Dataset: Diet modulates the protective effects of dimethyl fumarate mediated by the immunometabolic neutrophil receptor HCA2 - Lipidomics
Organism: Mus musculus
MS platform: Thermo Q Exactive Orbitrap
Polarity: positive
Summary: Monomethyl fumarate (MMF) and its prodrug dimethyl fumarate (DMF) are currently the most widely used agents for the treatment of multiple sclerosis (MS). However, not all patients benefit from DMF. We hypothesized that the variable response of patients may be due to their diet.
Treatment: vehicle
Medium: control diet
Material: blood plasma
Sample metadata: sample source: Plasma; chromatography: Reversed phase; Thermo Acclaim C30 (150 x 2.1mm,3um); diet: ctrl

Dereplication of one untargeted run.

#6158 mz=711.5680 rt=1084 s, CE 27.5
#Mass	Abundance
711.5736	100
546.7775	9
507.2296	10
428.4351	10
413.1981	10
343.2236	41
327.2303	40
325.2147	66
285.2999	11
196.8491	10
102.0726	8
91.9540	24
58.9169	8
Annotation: Unknown.

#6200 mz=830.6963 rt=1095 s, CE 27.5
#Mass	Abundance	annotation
791.0622	3
688.8765	4
469.1368	3
432.3721	3
392.7649	4
184.0739	100	C5H15NO4P+
147.8153	3
127.1528	3
109.1015	4
91.9546	5
91.9486	8
87.0273	3
Annotation: ether phosphatidylcholine; PC O-40:1; C48H96NO7P; [M+H]+.

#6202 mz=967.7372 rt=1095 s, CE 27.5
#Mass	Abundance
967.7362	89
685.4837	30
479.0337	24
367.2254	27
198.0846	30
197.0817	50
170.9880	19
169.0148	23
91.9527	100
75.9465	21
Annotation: Unknown.

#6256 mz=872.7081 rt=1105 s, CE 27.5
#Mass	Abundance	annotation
545.1331	4
538.2823	4
475.2995	4
351.0584	4
289.8105	4
288.1044	4
184.0740	100	C5H15NO4P+
114.0998	4
98.8691	4
91.9557	6
91.9495	14
86.0970	4
69.8897	4
Annotation: PC 42:1, C50H98NO8P, [M+H]+; phosphatidylcholine by its class-specific fragments.

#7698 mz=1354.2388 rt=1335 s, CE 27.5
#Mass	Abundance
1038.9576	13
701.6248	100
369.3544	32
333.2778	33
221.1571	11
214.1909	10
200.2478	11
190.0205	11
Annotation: Not annotated.

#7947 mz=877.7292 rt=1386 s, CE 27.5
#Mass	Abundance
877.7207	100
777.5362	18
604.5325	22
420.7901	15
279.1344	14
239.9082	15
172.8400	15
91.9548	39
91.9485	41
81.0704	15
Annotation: Not annotated.

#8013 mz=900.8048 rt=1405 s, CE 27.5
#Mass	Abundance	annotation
603.5348	61	C39H71O4+
601.5233	100	C39H69O4+
513.1552	21
475.9068	19
265.2534	27	C18H33O+
263.2386	26	C18H31O+
123.1167	22	C9H15+
121.1018	34	C9H13+
109.1017	27	C8H13+
107.0854	20	C8H11+
97.1014	34	C7H13+
95.0859	58	C7H11+
91.9493	50
83.0858	32	C6H11+
81.0702	41	C6H9+
69.0701	35	C5H9+
67.0548	22	C5H7+
Annotation: Level 3: TG 54:4 | C57H102O6 | [M+NH4]+. Sum composition; the individual chains are not resolved.

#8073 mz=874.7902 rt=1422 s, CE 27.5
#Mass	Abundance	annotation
601.5220	94	C39H69O4+
577.5202	85	C37H69O4+
575.5042	100	C37H67O4+
439.8954	12
313.2809	9
265.2535	16	C18H33O+
263.2380	16	C18H31O+
137.1337	13	C10H17+
135.1176	20	C10H15+
123.1171	23	C9H15+
121.1018	22	C9H13+
109.1017	25	C8H13+
97.1016	27	C7H13+
95.0858	45	C7H11+
93.0703	10	C7H9+
91.9497	31
85.1015	9	C6H13+
83.0859	34	C6H11+
81.0703	53	C6H9+
71.0859	15	C5H11+
69.0702	18	C5H9+
67.0547	25	C5H7+
Annotation: Level 3: TG 52:3 | C55H100O6 | [M+NH4]+.
